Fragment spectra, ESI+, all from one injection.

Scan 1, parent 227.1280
81.070|4 (C6H9+), 93.070|4 (C7H9+), 95.049|4, 95.086|4, 97.065|5 (C6H9O+)
105.070|3, 107.086|9 (C8H11+), 109.065|32 (C7H9O+), 111.044|10 (C6H7O2+), 113.060|12 (C6H9O2+)
119.086|4 (C9H11+), 121.101|35 (C9H13+), 123.081|100 (C8H11O+), 135.080|18 (C9H11O+), 139.112|7 (C9H15O+)
141.091|3, 145.101|9 (C11H13+), 149.096|37 (C10H13O+), 153.091|3, 163.112|20 (C11H15O+)
167.107|6 (C10H15O2+), 169.086|56 (C9H13O3+), 173.096|7 (C12H13O+), 181.122|5 (C11H17O2+), 191.107|20 (C12H15O2+)
209.117|6 (C12H17O3+), 209.154|14, 227.128|14 (C12H19O4+ (precursor))
Which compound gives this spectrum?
C12H19O4+; most likely C12H18O4 as [M+H]+. No structure assigned. Confidence 0.86. Observed at 428 s.

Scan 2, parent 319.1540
105.070|19 (C8H9+), 107.085|22 (C8H11+), 119.086|21 (C9H11+), 133.101|21 (C10H13+), 135.080|19 (C9H11O+)
143.086|19 (C11H11+), 145.101|26 (C11H13+), 157.101|30 (C12H13+), 159.117|25 (C12H15+), 171.117|29 (C13H15+)
173.096|21 (C12H13O+), 185.133|25 (C14H17+), 199.112|23 (C14H15O+), 213.128|30 (C15H17O+), 227.143|27 (C16H19O+)
231.138|22 (C15H19O2+), 241.123|24 (C16H17O2+), 245.154|21 (C16H21O2+), 255.138|39 (C17H19O2+), 255.174|19
259.133|33 (C16H19O3+), 273.149|53 (C17H21O3+), 273.185|26, 283.133|23 (C18H19O3+), 283.169|25
301.144|63 (C18H21O4+), 301.180|50, 319.154|100 (C18H23O5+ (precursor))
Identity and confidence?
Composition C18H23O5+; not identified further. Confidence 1.00. Observed at 410 s.

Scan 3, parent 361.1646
107.086|14 (C8H11+), 109.065|12 (C7H9O+), 119.086|15 (C9H11+), 145.101|14 (C11H13+), 157.101|12 (C12H13+)
161.096|12 (C11H13O+), 171.117|15 (C13H15+), 173.096|15 (C12H13O+), 183.117|12 (C14H15+), 197.133|13 (C15H17+)
199.112|14 (C14H15O+), 201.091|13 (C13H13O2+), 213.127|13 (C15H17O+), 237.129|12, 241.123|12 (C16H17O2+)
255.138|19 (C17H19O2+), 269.154|25 (C18H21O2+), 279.138|12 (C19H19O2+), 283.133|16 (C18H19O3+), 297.149|33 (C19H21O3+)
297.185|16, 301.144|17 (C18H21O4+), 315.159|35 (C19H23O4+), 325.143|19 (C20H21O4+), 325.180|14
343.154|43 (C20H23O5+), 343.191|25, 361.164|100 (C20H25O6+ (precursor))
Annotation?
Composition C20H25O6+; not identified further. Confidence 1.00. Observed at 413 s.

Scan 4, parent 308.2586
84.045|3, 84.081|5 (C5H10N+), 86.060|8 (C4H8NO+), 87.044|16 (C4H7O2+), 98.060|16 (C5H8NO+)
102.055|11 (C4H8NO2+), 104.071|67 (C4H10NO2+), 109.065|2, 109.101|2, 116.071|44 (C5H10NO2+)
146.104|2, 151.076|3, 152.079|3, 152.107|6 (C9H14NO+), 166.159|5 (C11H20N+)
170.118|47 (C9H16NO2+), 172.133|43 (C9H18NO2+), 184.133|22 (C10H18NO2+), 238.180|35 (C14H24NO2+), 240.196|94 (C14H26NO2+)
245.153|2, 272.171|3, 273.149|2, 276.088|3, 290.144|3
290.181|7, 291.159|5, 308.259|100 (C19H34NO2+ (precursor))
Best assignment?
Composition C19H34NO2+; not identified further. Confidence 1.00. Observed at 429 s.

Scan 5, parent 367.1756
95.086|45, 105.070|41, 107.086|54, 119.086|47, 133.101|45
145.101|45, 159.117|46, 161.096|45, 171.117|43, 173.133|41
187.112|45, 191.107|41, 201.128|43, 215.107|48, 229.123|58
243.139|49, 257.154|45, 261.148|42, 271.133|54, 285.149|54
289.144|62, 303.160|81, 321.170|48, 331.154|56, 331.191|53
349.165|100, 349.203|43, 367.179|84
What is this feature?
Unknown. Observed at 429 s.

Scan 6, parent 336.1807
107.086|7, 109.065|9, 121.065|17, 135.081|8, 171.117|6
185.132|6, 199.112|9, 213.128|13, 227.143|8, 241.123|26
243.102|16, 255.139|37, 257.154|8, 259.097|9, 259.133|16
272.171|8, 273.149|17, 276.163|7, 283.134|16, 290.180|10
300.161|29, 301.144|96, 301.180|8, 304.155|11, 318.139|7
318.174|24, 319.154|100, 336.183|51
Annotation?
No confident match or formula. Observed at 422 s.

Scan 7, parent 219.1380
91.054|3, 97.065|3, 105.070|6 (C8H9+), 107.086|3, 117.070|3
119.086|6 (C9H11+), 121.065|5 (C8H9O+), 131.086|8 (C10H11+), 133.101|4, 135.044|4
135.081|5 (C9H11O+), 145.101|9 (C11H13+), 149.060|6 (C9H9O2+), 149.096|7 (C10H13O+), 159.081|10 (C11H11O+)
159.117|14 (C12H15+), 161.096|5 (C11H13O+), 163.075|18 (C10H11O2+), 164.083|23 (C10H12O2+•), 173.096|7 (C12H13O+)
173.133|10 (C13H17+), 177.091|100 (C11H13O2+), 177.125|4, 191.107|11 (C12H15O2+), 191.143|3
201.090|7, 201.127|6 (C14H17O+), 219.138|77 (C14H19O2+ (precursor))
Which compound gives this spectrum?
Composition C14H19O2+; not identified further. Confidence 0.99. Observed at 412 s.

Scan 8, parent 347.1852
95.086|18 (C7H11+), 107.085|19 (C8H11+), 119.086|22 (C9H11+), 145.101|20 (C11H13+), 157.101|24 (C12H13+)
171.117|20 (C13H15+), 173.096|19 (C12H13O+), 185.132|20 (C14H17+), 187.112|18 (C13H15O+), 199.112|18 (C14H15O+)
213.127|21 (C15H17O+), 227.106|18 (C15H15O2+), 227.143|19 (C16H19O+), 241.122|22 (C16H17O2+), 241.159|21 (C17H21O+)
255.139|23 (C17H19O2+), 255.174|22 (C18H23O+), 269.118|18 (C17H17O3+), 269.154|27 (C18H21O2+), 283.134|24 (C18H19O3+)
283.170|51 (C19H23O2+), 287.165|23 (C18H23O3+), 301.144|34 (C18H21O4+), 301.180|56 (C19H25O3+), 311.164|27 (C20H23O3+)
329.138|34, 329.175|65 (C20H25O4+), 347.186|100 (C20H27O5+ (precursor))
Annotation?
Composition C20H27O5+; not identified further. Confidence 1.00. Observed at 412 s.

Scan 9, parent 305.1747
107.086|22 (C8H11+), 109.065|20 (C7H9O+), 119.086|21 (C9H11+), 145.101|21 (C11H13+), 157.101|32 (C12H13+)
159.117|23 (C12H15+), 161.096|20 (C11H13O+), 171.117|26 (C13H15+), 175.112|23 (C12H15O+), 185.096|21 (C13H13O+)
185.132|23 (C14H17+), 189.091|21 (C12H13O2+), 199.112|29 (C14H15O+), 199.148|24 (C15H19+), 203.106|21 (C13H15O2+)
227.107|24 (C15H15O2+), 227.143|28 (C16H19O+), 231.138|23 (C15H19O2+), 241.123|25 (C16H17O2+), 241.159|25 (C17H21O+)
245.118|23 (C15H17O3+), 245.154|32 (C16H21O2+), 259.133|27 (C16H19O3+), 259.170|44 (C17H23O2+), 269.154|27 (C18H21O2+)
287.130|35, 287.165|67 (C18H23O3+), 305.175|100 (C18H25O4+ (precursor))
Annotation?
Composition C18H25O4+; not identified further. Confidence 1.00. Observed at 411 s.

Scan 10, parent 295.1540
91.054|26 (C7H7+), 97.028|26 (C5H5O2+), 105.070|28 (C8H9+), 107.086|25 (C8H11+), 111.044|35 (C6H7O2+)
119.086|32 (C9H11+), 121.101|81 (C9H13+), 133.101|27 (C10H13+), 145.101|26 (C11H13+), 147.117|23 (C11H15+)
148.112|38, 161.096|24 (C11H13O+), 161.133|41 (C12H17+), 171.117|29 (C13H15+), 173.096|37 (C12H13O+)
175.112|45 (C12H15O+), 189.127|51 (C13H17O+), 191.107|54 (C12H15O2+), 203.107|23 (C13H15O2+), 207.138|32 (C13H19O2+)
213.128|34 (C15H17O+), 217.122|50 (C14H17O2+), 231.138|100 (C15H19O2+), 235.132|33 (C14H19O3+), 249.148|49 (C15H21O3+)
259.133|69 (C16H19O3+), 277.144|94 (C16H21O4+), 295.154|69 (C16H23O5+ (precursor))
What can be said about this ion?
C16H23O5+; most likely C16H22O5 as [M+H]+. No structure assigned. Confidence 0.95. Observed at 415 s.

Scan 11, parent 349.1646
81.070|33 (C6H9+), 107.086|27 (C8H11+), 109.065|24 (C7H9O+), 119.086|28 (C9H11+), 121.101|26 (C9H13+)
133.101|22 (C10H13+), 145.101|25 (C11H13+), 157.101|27 (C12H13+), 159.117|28 (C12H15+), 171.117|27 (C13H15+)
173.096|23 (C12H13O+), 185.133|24 (C14H17+), 187.112|25 (C13H15O+), 197.132|25 (C15H17+), 225.128|27 (C16H17O+)
229.122|28 (C15H17O2+), 243.138|42 (C16H19O2+), 257.154|42 (C17H21O2+), 271.133|34 (C17H19O3+), 285.149|56 (C18H21O3+)
285.185|28, 289.144|27 (C17H21O4+), 303.160|59 (C18H23O4+), 313.143|37 (C19H21O4+), 313.180|29
331.154|69 (C19H23O5+), 331.191|48, 349.164|100 (C19H25O6+ (precursor))
Which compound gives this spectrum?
Composition C19H25O6+; not identified further. Confidence 1.00. Observed at 411 s.

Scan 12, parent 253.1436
93.070|12 (C7H9+), 105.070|13 (C8H9+), 107.086|18 (C8H11+), 109.065|14 (C7H9O+), 109.101|13 (C8H13+)
111.081|14 (C7H11O+), 119.086|14 (C9H11+), 121.101|12 (C9H13+), 123.081|14 (C8H11O+), 133.101|19 (C10H13+)
135.080|11 (C9H11O+), 137.060|23 (C8H9O2+), 137.096|16 (C9H13O+), 138.068|30 (C8H10O2+•), 139.076|19 (C8H11O2+)
147.117|15 (C11H15+), 151.112|14 (C10H15O+), 161.096|25 (C11H13O+), 163.075|13 (C10H11O2+), 175.112|20 (C12H15O+)
179.107|35 (C11H15O2+), 189.128|12 (C13H17O+), 193.122|26 (C12H17O2+), 195.102|40 (C11H15O3+), 207.138|18 (C13H19O2+)
221.118|40 (C13H17O3+), 235.133|23 (C14H19O3+), 253.143|100 (C14H21O4+ (precursor))
Which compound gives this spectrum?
Composition C14H21O4+; not identified further. Confidence 1.00. Observed at 436 s.

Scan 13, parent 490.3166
79.054|1, 81.034|2, 81.070|3, 82.065|2, 91.054|2
93.070|4 (C7H9+), 95.049|1, 95.086|2, 105.070|2, 107.085|1
109.065|2, 110.097|86 (C7H12N+), 119.086|1, 121.065|1, 123.080|1
131.086|1, 133.101|1, 135.081|1, 150.128|2, 151.076|1
161.096|1, 332.259|1, 416.317|10 (C26H42NO3+), 444.311|2, 454.296|3
462.321|3, 472.306|39 (C28H42NO5+), 490.317|100 (C28H44NO6+ (precursor))
Best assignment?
Composition C28H44NO6+; not identified further. Confidence 1.00. Observed at 431 s.

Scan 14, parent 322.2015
95.085|1, 101.059|1, 107.086|2 (C8H11+), 109.065|2 (C7H9O+), 115.075|2 (C6H11O2+)
121.065|12 (C8H9O+), 121.100|1, 123.081|1 (C8H11O+), 124.076|8 (C7H10NO+), 138.091|4 (C8H12NO+)
164.107|2 (C10H14NO+), 178.123|1 (C11H16NO+), 192.138|3 (C12H18NO+), 208.133|2 (C12H18NO2+), 220.133|6 (C13H18NO2+)
222.149|2 (C13H20NO2+), 238.144|3 (C13H20NO3+), 258.155|1, 262.148|1, 276.166|2
278.175|1 (C16H24NO3+), 286.181|5 (C18H24NO2+), 287.164|2 (C18H23O3+), 304.160|3, 304.191|26 (C18H26NO3+)
305.138|2, 305.175|2 (C18H25O4+), 322.202|100 (C18H28NO4+ (precursor))
Annotation?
Composition C18H28NO4+; not identified further. Confidence 1.00. Observed at 422 s.

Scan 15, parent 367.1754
107.086|51 (C8H11+), 109.065|42 (C7H9O+), 119.086|47 (C9H11+), 121.101|42 (C9H13+), 133.101|44 (C10H13+)
135.080|42 (C9H11O+), 145.101|43 (C11H13+), 157.101|42 (C12H13+), 159.117|47 (C12H15+), 163.076|43 (C10H11O2+)
173.096|50 (C12H13O+), 173.133|45 (C13H17+), 201.128|52 (C14H17O+), 229.123|51 (C15H17O2+), 243.138|64 (C16H19O2+)
257.154|53 (C17H21O2+), 261.149|44 (C16H21O3+), 271.134|55 (C17H19O3+), 285.149|54 (C18H21O3+), 289.144|56 (C17H21O4+)
303.160|76 (C18H23O4+), 307.155|70 (C17H23O5+), 321.170|58 (C18H25O5+), 331.154|60 (C19H23O5+), 331.192|48
349.165|100 (C19H25O6+), 349.219|64, 367.177|66 (C19H27O7+ (precursor))
Which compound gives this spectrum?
C19H27O7+; most likely C19H26O7 as [M+H]+. No structure assigned. Confidence 0.94. Observed at 421 s.

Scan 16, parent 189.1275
91.054|2, 93.070|1, 97.101|1, 105.070|5 (C8H9+), 107.086|1
117.070|2, 119.086|9 (C9H11+), 128.062|1, 129.070|1, 130.078|1
131.086|3 (C10H11+), 133.065|2, 133.101|3 (C10H13+), 141.070|2, 143.086|4 (C11H11+)
144.094|1, 145.101|15 (C11H13+), 147.081|5 (C10H11O+), 147.117|11 (C11H15+), 155.085|1
156.094|24 (C12H12+•), 159.081|1, 159.117|12 (C12H15+), 161.096|3 (C11H13O+), 161.133|2
171.117|58 (C13H15+), 174.104|5, 189.128|100 (C13H17O+ (precursor))
Identity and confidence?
Composition C13H17O+; not identified further. Confidence 1.00. Observed at 432 s.

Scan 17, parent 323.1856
107.086|40 (C8H11+), 109.065|38 (C7H9O+), 119.086|38 (C9H11+), 121.101|35 (C9H13+), 133.101|38 (C10H13+)
157.101|44 (C12H13+), 159.117|38 (C12H15+), 161.096|38 (C11H13O+), 171.117|40 (C13H15+), 173.133|40 (C13H17+)
175.112|44 (C12H15O+), 189.091|34 (C12H13O2+), 189.128|35 (C13H17O+), 203.107|45 (C13H15O2+), 217.123|53 (C14H17O2+)
231.138|53 (C15H19O2+), 245.118|58 (C15H17O3+), 245.154|38 (C16H21O2+), 259.133|60 (C16H19O3+), 259.170|58 (C17H23O2+)
263.128|36 (C15H19O4+), 277.144|49 (C16H21O4+), 277.180|35 (C17H25O3+), 287.128|35, 287.164|63 (C18H23O3+)
305.138|68, 305.175|100 (C18H25O4+), 323.185|91 (C18H27O5+ (precursor))
What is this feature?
Composition C18H27O5+; not identified further. Confidence 0.99. Observed at 419 s.

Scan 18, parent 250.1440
91.054|1, 94.065|2 (C6H8N+), 97.065|15 (C6H9O+), 105.070|2 (C8H9+), 107.086|1
119.086|1, 134.096|6 (C9H12N+), 145.101|1, 148.111|2, 154.086|1
162.091|8 (C10H12NO+), 162.128|5 (C11H16N+), 172.111|3 (C12H14N+), 176.106|3, 190.032|1
190.084|1, 190.123|32 (C12H16NO+), 191.130|6 (C12H17NO+•), 192.102|3 (C11H14NO2+), 198.040|2
204.101|1 (C12H14NO2+), 204.144|1, 218.082|2, 218.117|2 (C13H16NO2+), 232.101|1
232.133|3 (C14H18NO2+), 232.170|1, 250.144|100 (C14H20NO3+ (precursor))
What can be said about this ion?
Composition C14H20NO3+; not identified further. Confidence 1.00. Observed at 426 s.

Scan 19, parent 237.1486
93.070|4 (C7H9+), 95.086|7 (C7H11+), 105.070|4 (C8H9+), 107.086|6 (C8H11+), 109.065|4 (C7H9O+)
109.101|5 (C8H13+), 119.086|12 (C9H11+), 121.101|7 (C9H13+), 123.080|22 (C8H11O+), 131.086|7 (C10H11+)
133.101|5 (C10H13+), 135.080|6 (C9H11O+), 135.117|15 (C10H15+), 137.096|36 (C9H13O+), 144.093|4
149.096|5 (C10H13O+), 159.117|39 (C12H15+), 161.096|12 (C11H13O+), 163.112|5 (C11H15O+), 173.133|4 (C13H17+)
177.091|6 (C11H13O2+), 177.127|24 (C12H17O+), 179.107|100 (C11H15O2+), 191.107|6 (C12H15O2+), 191.143|5 (C13H19O+)
219.102|4, 219.138|11 (C14H19O2+), 237.148|22 (C14H21O3+ (precursor))
Identity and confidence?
C14H21O3+; most likely C14H20O3 as [M+H]+. No structure assigned. Confidence 0.86. Observed at 412 s.
Candidates for C14H20O3 [M+H]+, with the chance of each: CC(=O)C=C(C)C12OOC(C=C1C)CC2(C)C 39%; CC(=O)C=C(C)C12OC1(C)C1OC1CC2(C)C 7%; CC(=O)C=CC12OC1(C)C1(CCC2(C)C)CO1 5%; not listed 49%

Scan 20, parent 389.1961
93.070|20 (C7H9+), 95.086|16 (C7H11+), 105.070|18 (C8H9+), 107.086|20 (C8H11+), 109.065|18 (C7H9O+)
119.086|19 (C9H11+), 133.101|15 (C10H13+), 135.081|16 (C9H11O+), 145.101|15 (C11H13+), 157.101|17 (C12H13+)
159.117|16 (C12H15+), 161.096|16 (C11H13O+), 171.117|17 (C13H15+), 173.096|16 (C12H13O+), 187.112|16 (C13H15O+)
283.133|18 (C18H19O3+), 283.169|17 (C19H23O2+), 297.186|16 (C20H25O2+), 307.169|15 (C21H23O2+), 311.165|19 (C20H23O3+)
325.143|16 (C20H21O4+), 325.181|30 (C21H25O3+), 343.154|17 (C20H23O5+), 343.191|36 (C21H27O4+), 353.175|26 (C22H25O4+)
371.148|26, 371.187|40 (C22H27O5+), 389.198|100 (C22H29O6+ (precursor))
What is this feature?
Composition C22H29O6+; not identified further. Confidence 1.00. Observed at 424 s.

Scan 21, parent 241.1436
81.070|6 (C6H9+), 93.070|8 (C7H9+), 95.049|9 (C6H7O+), 95.086|9 (C7H11+), 97.065|8 (C6H9O+)
107.086|11 (C8H11+), 109.065|48 (C7H9O+), 109.101|6 (C8H13+), 111.081|6 (C7H11O+), 121.101|39 (C9H13+)
123.081|100 (C8H11O+), 127.075|18 (C7H11O2+), 135.117|7 (C10H15+), 139.112|14 (C9H15O+), 141.091|15 (C8H13O2+)
145.101|15 (C11H13+), 149.096|43 (C10H13O+), 151.076|8 (C9H11O2+), 163.112|25 (C11H15O+), 165.091|6 (C10H13O2+)
167.071|6 (C9H11O3+), 173.096|9 (C12H13O+), 181.122|15 (C11H17O2+), 183.102|83 (C10H15O3+), 191.107|15 (C12H15O2+)
195.137|8, 223.133|19 (C13H19O3+), 241.141|13 (C13H21O4+ (precursor))
Annotation?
Composition C13H21O4+; not identified further. Confidence 1.00. Observed at 438 s.

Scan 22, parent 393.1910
81.070|52 (C6H9+), 87.044|47 (C4H7O2+), 93.070|30 (C7H9+), 95.086|34 (C7H11+), 107.086|37 (C8H11+)
109.065|39 (C7H9O+), 119.086|38 (C9H11+), 123.081|31 (C8H11O+), 133.101|36 (C10H13+), 135.081|30 (C9H11O+)
145.101|32 (C11H13+), 157.101|30 (C12H13+), 159.117|35 (C12H15+), 161.096|31 (C11H13O+), 171.117|32 (C13H15+)
173.096|33 (C12H13O+), 227.108|30 (C15H15O2+), 241.123|32 (C16H17O2+), 269.154|36 (C18H21O2+), 297.149|37 (C19H21O3+)
301.144|34 (C18H21O4+), 311.165|32 (C20H23O3+), 315.160|55 (C19H23O4+), 329.175|62 (C20H25O4+), 347.186|43 (C20H27O5+)
357.170|57 (C21H25O5+), 375.180|82 (C21H27O6+), 393.192|100 (C21H29O7+ (precursor))
Which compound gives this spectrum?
C21H29O7+; most likely C21H28O7 as [M+H]+. No structure assigned. Likely class: Prenol lipids. Confidence 0.90. Observed at 435 s.

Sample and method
Source given for the study: environmental samples
Mass spectrometer: Q Exactive
Preparation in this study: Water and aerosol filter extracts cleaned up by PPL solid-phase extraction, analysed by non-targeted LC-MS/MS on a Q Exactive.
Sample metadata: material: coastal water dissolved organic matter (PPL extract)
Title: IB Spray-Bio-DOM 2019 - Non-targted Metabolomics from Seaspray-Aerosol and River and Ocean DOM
